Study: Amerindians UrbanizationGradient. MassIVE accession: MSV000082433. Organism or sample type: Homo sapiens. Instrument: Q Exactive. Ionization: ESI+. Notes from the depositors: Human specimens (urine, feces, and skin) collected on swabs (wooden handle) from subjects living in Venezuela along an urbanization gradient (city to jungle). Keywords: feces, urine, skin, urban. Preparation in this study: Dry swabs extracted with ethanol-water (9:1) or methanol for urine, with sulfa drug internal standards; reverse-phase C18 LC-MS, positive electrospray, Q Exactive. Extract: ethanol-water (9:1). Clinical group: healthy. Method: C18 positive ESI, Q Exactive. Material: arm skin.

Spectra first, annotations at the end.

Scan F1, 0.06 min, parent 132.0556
# over 40%
91.0291 [C5H3N2+]
# 10 to 40%
105.0448 [C6H5N2+] 132.0557 [C7H6N3+ (precursor)]
# up to 10%
55.0548 64.0186 69.0702 79.0291 80.0496 82.0290 85.0287 86.0606 87.0443 88.0216 91.0544 92.0325 95.0857 105.0700
Scan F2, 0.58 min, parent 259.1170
# over 40%
153.0548 [C8H9O3+]
# 10 to 40%
61.0289 [C2H5O2+] 89.0598 [C4H9O2+] 125.0598 [C7H9O2+] 152.0468 [C8H8O3+•] 155.0339 [C7H7O4+] 167.0701 [C9H11O3+] 169.0495 [C8H9O4+] 181.0494 [C9H9O4+] 195.0651 [C10H11O4+] 213.0752 [C10H13O5+] 227.0919 [C11H15O5+] 259.1163 [C12H19O6+ (precursor)]
# up to 10%
58.0656 95.0491 [C6H7O+] 97.0650 [C6H9O+] 99.0441 107.0490 [C7H7O+] 109.0647 [C7H9O+] 111.0442 [C6H7O2+] 121.0285 [C7H5O2+] 135.0440 [C8H7O2+] 139.0388 [C7H7O3+] 139.0757 [C8H11O2+] 149.0235 170.0576 201.0436 219.0541
Scan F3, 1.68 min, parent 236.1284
# over 40%
167.0705 [C9H11O3+] 236.1288 [C13H18NO3+ (precursor)]
# 10 to 40%
70.0656 [C4H8N+]
# up to 10%
67.0548 71.0497 81.0702 84.9599 87.0442 94.0650 95.0493 95.0855 97.0650 107.0492 109.0652 124.0758 [C7H10NO+] 127.0755 151.0380 168.0739 172.9520 176.0476 177.0550 183.1386 201.1131 206.0814 [C11H12NO3+] 213.9226 218.1542 220.0979 [C12H14NO3+] 221.1050
Scan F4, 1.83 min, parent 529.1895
# over 40%
529.1892 [C22H34NaO13+ (precursor)]
# 10 to 40%
317.0841 [C11H18NaO9+]
# up to 10%
140.0683 205.0476 [C9H10NaO4+] 234.0867 [C11H15NaO4+•] 245.1232 251.1273 [C14H19O4+] 283.1518 [C13H24NaO5+] 397.1473 [C17H26NaO9+]
Scan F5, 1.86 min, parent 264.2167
# over 40%
183.1382 [C11H19O2+] 201.1486 [C11H21O3+]
# 10 to 40%
71.0496 [C4H7O+] 73.0651 [C4H9O+] 81.0701 [C6H9+] 93.0700 [C7H9+] 95.0856 [C7H11+] 97.0649 [C6H9O+] 99.0442 [C5H7O2+] 99.0806 [C6H11O+] 165.1278 [C11H17O+] 219.1594 [C11H23O4+] 246.2064 [C13H28NO3+] 264.2162 [C13H30NO4+ (precursor)]
# up to 10%
85.0651 [C5H9O+] 109.0649 [C7H9O+] 121.1015 123.0803 135.0807 137.1326 [C10H17+] 147.1166 [C11H15+] 159.0803 201.0436 205.0860 207.1018 210.1211 223.0946 228.1961 [C13H26NO2+]
Scan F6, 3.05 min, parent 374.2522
# over 40%
99.0442 [C5H7O2+] 211.1331 [C12H19O3+]
# 10 to 40%
81.0701 [C6H9+] 93.0700 [C7H9+] 95.0858 [C7H11+] 107.0857 [C8H11+] 109.0647 [C7H9O+] 109.1011 [C8H13+] 111.0807 [C7H11O+] 123.0802 125.0961 127.0754 [C7H11O2+] 127.1117 [C8H15O+] 133.1013 137.0962 [C9H13O+] 143.1069 [C8H15O2+] 149.0959 [C10H13O+] 151.1117 [C10H15O+] 153.0911 [C9H13O2+] 155.1067 [C9H15O2+] 193.1229 [C12H17O2+] 193.1586 [C13H21O+] 211.1676 275.2000 [C18H27O2+] 293.1749 [C17H25O4+] 293.2111 [C18H29O3+] 311.1848 [C17H27O5+] 311.2220 [C18H31O4+]
Scan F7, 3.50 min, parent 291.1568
# over 40%
71.0859 [C5H11+] 81.0701 [C6H9+] 93.0699 [C7H9+] 95.0856 [C7H11+] 99.0805 [C6H11O+] 105.0700 [C8H9+] 107.0857 [C8H11+] 119.0856 [C9H11+] 123.0805 133.1013 229.0751 247.0854 247.1693 275.2002
# 10 to 40%
67.0546 [C5H7+] 99.0441 [C5H7O2+] 109.0649 [C7H9O+] 109.1013 [C8H13+] 127.1116 [C8H15O+] 135.1170 [C10H15+] 137.0962 [C9H13O+] 147.1170 [C11H15+] 149.0961 [C10H13O+] 151.1116 [C10H15O+] 159.1171 [C12H15+] 229.1588 251.1619 275.1632
Scan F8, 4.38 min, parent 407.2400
# over 40%
407.2402 [C21H36NaO6+ (precursor)]
# 10 to 40%
81.0701 [C6H9+] 93.0702 [C7H9+] 95.0854 [C7H11+] 107.0857 [C8H11+] 121.1010 123.0805 125.0961 149.0964 [C10H13O+]
# up to 10%
67.0546 [C5H7+] 85.0649 [C5H9O+] 97.0648 [C6H9O+] 99.0442 [C5H7O2+] 99.0805 [C6H11O+] 109.0643 [C7H9O+] 109.1013 [C8H13+] 111.0805 [C7H11O+] 113.0960 [C7H13O+] 119.0856 [C9H11+] 123.1165 [C9H15+] 127.1118 [C8H15O+] 135.0800 [C9H11O+] 135.1167 [C10H15+] 147.1169 [C11H15+] 189.1119 [C9H17O4+] 227.1275 [C12H19O4+] 233.1141 [C12H18NaO3+] 389.2299 [C21H34NaO5+]
Scan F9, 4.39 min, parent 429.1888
# over 40%
119.0856 [C9H11+] 133.0648 [C9H9O+]
# 10 to 40%
69.0338 [C4H5O+]
# up to 10%
71.0496 [C4H7O+] 81.0336 [C5H5O+] 81.0700 [C6H9+] 83.0492 [C5H7O+] 85.0285 [C4H5O2+] 97.0648 [C6H9O+] 99.0442 [C5H7O2+] 99.0804 [C6H11O+] 105.0700 [C8H9+] 107.0855 [C8H11+] 109.1011 [C8H13+] 111.0442 [C6H7O2+] 123.0804 125.0961 127.1114 [C8H15O+] 129.0546 [C6H9O3+] 133.1009 135.0808 [C9H11O+] 147.0656 [C6H11O4+] 163.1118 [C11H15O+] 183.1384 [C11H19O2+] 205.1225 [C13H17O2+] 223.1327 [C13H19O3+] 333.2426 393.2666
Scan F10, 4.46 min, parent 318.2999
# over 40%
256.2635 [C16H34NO+] 318.3003 [C18H40NO3+ (precursor)]
# up to 10%
57.0705 [C4H9+] 69.0701 [C5H9+] 70.0655 71.0858 [C5H11+] 81.0700 [C6H9+] 88.0758 93.0700 [C7H9+] 95.0858 [C7H11+] 102.0915 107.0854 [C8H11+] 109.1013 [C8H13+] 121.1011 123.1168 [C9H15+] 125.0960 133.1012 143.1068 [C8H15O2+] 147.1168 [C11H15+] 149.0955 151.1115 [C10H15O+] 255.2105 257.2664 271.2051 272.2087 273.2215 300.2896 [C18H38NO2+] 301.2152
Scan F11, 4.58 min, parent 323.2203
# over 40%
323.2197 [C19H31O4+ (precursor)]
# 10 to 40%
69.0702 [C5H9+] 71.0858 [C5H11+] 81.0702 [C6H9+] 87.0442 [C4H7O2+] 93.0701 [C7H9+] 95.0856 [C7H11+] 99.0441 [C5H7O2+] 99.0805 [C6H11O+] 109.0648 [C7H9O+] 123.0803 133.1014 153.0909 [C9H13O2+] 165.0906 [C10H13O2+] 305.1751
# up to 10%
97.0649 [C6H9O+] 107.0855 [C8H11+] 109.1012 [C8H13+] 119.0857 [C9H11+] 121.0650 [C8H9O+] 121.1012 139.0752 [C8H11O2+] 149.0962 [C10H13O+] 151.1122 [C10H15O+] 199.1693 [C12H23O2+] 287.1637 287.2004 [C19H27O2+] 305.2100 [C19H29O3+]
Scan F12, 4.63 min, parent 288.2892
# over 40%
288.2894 [C17H38NO2+ (precursor)]
# 10 to 40%
88.0758 106.0863
# up to 10%
57.0704 [C4H9+] 67.0545 [C5H7+] 69.0702 [C5H9+] 70.0655 71.0859 [C5H11+] 81.0701 [C6H9+] 83.0857 [C6H11+] 85.0649 [C5H9O+] 85.1014 [C6H13+] 90.9767 93.0699 [C7H9+] 95.0857 [C7H11+] 97.1014 [C7H13+] 107.0855 [C8H11+] 109.1012 [C8H13+] 111.0803 [C7H11O+] 113.0960 [C7H13O+] 119.0852 121.1010 123.1169 [C9H15+] 133.1011 141.0914 207.1736 227.2006 271.1881
Scan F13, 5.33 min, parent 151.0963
# over 40%
89.0598 [C4H9O2+]
# 10 to 40%
87.0041
# up to 10%
67.0546 79.0544 81.0701 88.0043 90.0631 91.0543 93.0699 95.0493 95.0857 96.0094 97.0094 105.0336 105.0700 107.0700 107.0857 109.0647 109.1017 111.0203 113.9636 115.9641 123.0805 131.9743 133.0860 133.1012 151.0967 [C6H15O4+ (precursor)]
Scan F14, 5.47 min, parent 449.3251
# over 40%
57.0704 [C4H9+] 69.0703 [C5H9+] 71.0859 [C5H11+] 81.0701 [C6H9+] 83.0858 [C6H11+] 85.1014 [C6H13+] 89.0599 93.0700 [C7H9+] 95.0857 [C7H11+] 97.1013 [C7H13+] 107.0856 [C8H11+] 109.1013 [C8H13+] 121.1013 123.1169 [C9H15+] 135.1169 [C10H15+] 375.3264 [C25H43O2+] 385.3100 [C26H41O2+] 403.3216 [C26H43O3+]
# 10 to 40%
55.0548 [C4H7+] 95.0492 [C6H7O+] 99.0442 [C5H7O2+] 111.1170 [C8H15+] 119.0857 [C9H11+] 133.1011 135.0805 [C9H11O+] 147.1170 [C11H15+] 149.1327 [C11H17+] 199.1484 [C15H19+]
Scan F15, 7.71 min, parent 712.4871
# over 40%
120.9663 164.0086 [C2H8NNaO4P+]
# 10 to 40%
95.0857 [C7H11+] 549.4865 571.4716 [C35H64NaO4+]
# up to 10%
57.0704 [C4H9+] 67.0547 [C5H7+] 69.0704 [C5H9+] 71.0860 [C5H11+] 80.9482 81.0702 [C6H9+] 83.0859 [C6H11+] 85.1015 [C6H13+] 86.0967 [C5H12N+] 90.9766 97.1014 [C7H13+] 109.1015 [C8H13+] 135.1171 145.9982 146.9821 [C2H5NaO4P+] 158.9640 226.9520 413.2069 523.4736 528.4758 529.4790 669.4503 [C35H67NaO8P+] 712.4913 [C37H72NNaO8P+ (precursor)]

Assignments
F1 (132.0556): The ion is C7H6N3+. Estimated probability 1.00.
F2 (259.1170): Ion C12H19O6+, likely [M+H]+ of C12H18O6; structure open.
F3 (236.1284): The ion is C13H18NO3+.
F4 (529.1895): Ion C22H34NaO13+, likely [M+Na]+ of C22H34O13; structure open. Estimated probability 0.92.
F5 (264.2167): The ion is C13H30NO4+.
F6 (374.2522): Ion C19H36NO6+, likely [M+NH4]+ of C19H32O6; structure open. Estimated probability 0.91.
F7 (291.1568): The ion is C15H24NaO4+. This ion alone may not settle the call.
F8 (407.2400): Formula C21H36O6 ([M+Na]+), rings plus double bonds: 4. No structure assigned.
F9 (429.1888): The ion is C24H29O7+. Estimated probability 0.93.
F10 (318.2999): The ion is C18H40NO3+. Estimated probability 0.97.
F11 (323.2203): The ion is C19H31O4+. Estimated probability 1.00.
F12 (288.2892): The ion is C17H38NO2+. Estimated probability 1.00.
F13 (151.0963): The ion is C6H15O4+. Likely class: Organooxygen compounds. May be an in-source fragment. Estimated probability 1.00.
F14 (449.3251): Best ion formula, uncertain: C27H45O5+. Estimated probability 0.81.
F15 (712.4871): Ion C37H72NNaO8P+, likely [M+Na]+ of C37H72NO8P; structure open.
